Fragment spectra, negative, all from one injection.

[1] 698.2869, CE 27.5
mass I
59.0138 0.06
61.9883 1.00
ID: No confident match or formula.

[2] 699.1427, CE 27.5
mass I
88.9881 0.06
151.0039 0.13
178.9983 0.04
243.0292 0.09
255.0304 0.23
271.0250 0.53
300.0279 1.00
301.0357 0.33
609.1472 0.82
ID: Ion C29H31O20-, likely [M+HCOO]- of C28H30O18; structure open. Likely class: Flavonoids. Confidence 0.92.
Annotated peaks: 88.9881 C2HO4- | 243.0292 C13H7O5- | 300.0279 C15H8O7-• | 301.0357 C15H9O7- | 609.1472 C27H29O16- loss of C2H2O4

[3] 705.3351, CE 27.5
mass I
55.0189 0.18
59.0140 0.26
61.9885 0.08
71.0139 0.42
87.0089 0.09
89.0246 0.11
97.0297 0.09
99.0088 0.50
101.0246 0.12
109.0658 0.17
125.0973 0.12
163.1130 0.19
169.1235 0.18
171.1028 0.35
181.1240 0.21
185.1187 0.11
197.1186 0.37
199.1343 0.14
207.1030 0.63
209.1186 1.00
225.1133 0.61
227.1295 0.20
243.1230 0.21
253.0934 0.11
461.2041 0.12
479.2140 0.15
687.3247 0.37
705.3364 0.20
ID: Ion C33H53O16-, likely [M-H]- of C33H54O16; structure open. Confidence 0.94.
Annotated peaks: 55.0189 C3H3O- | 59.0140 C2H3O2- | 71.0139 C3H3O2- | 87.0089 C3H3O3- | 89.0246 C3H5O3- | 97.0297 C5H5O2- | 99.0088 C4H3O3- | 101.0246 C4H5O3- | 109.0658 C7H9O- | 125.0973 C8H13O- | 163.1130 C11H15O- | 169.1235 C10H17O2- | 171.1028 C9H15O3- | 181.1240 C11H17O2- | 185.1187 C10H17O3- | 197.1186 C11H17O3- | 199.1343 C11H19O3- | 207.1030 C12H15O3- | 209.1186 C12H17O3- | 225.1133 C12H17O4- | 227.1295 C12H19O4- | 243.1230 C12H19O5- | 253.0934 C9H17O8- | 461.2041 C21H33O11- | 479.2140 C21H35O12- | 687.3247 C33H51O15- loss of H2O | 705.3364 C33H53O16- (precursor)

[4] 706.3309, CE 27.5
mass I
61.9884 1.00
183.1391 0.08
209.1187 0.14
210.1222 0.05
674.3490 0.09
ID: No confident match or formula.

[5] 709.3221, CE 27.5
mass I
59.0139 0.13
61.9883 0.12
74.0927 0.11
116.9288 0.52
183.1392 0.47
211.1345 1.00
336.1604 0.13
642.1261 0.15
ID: No confident match or formula.

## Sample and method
Organism listed for the study: Cercis glabra
Acquired on: Q Exactive
Data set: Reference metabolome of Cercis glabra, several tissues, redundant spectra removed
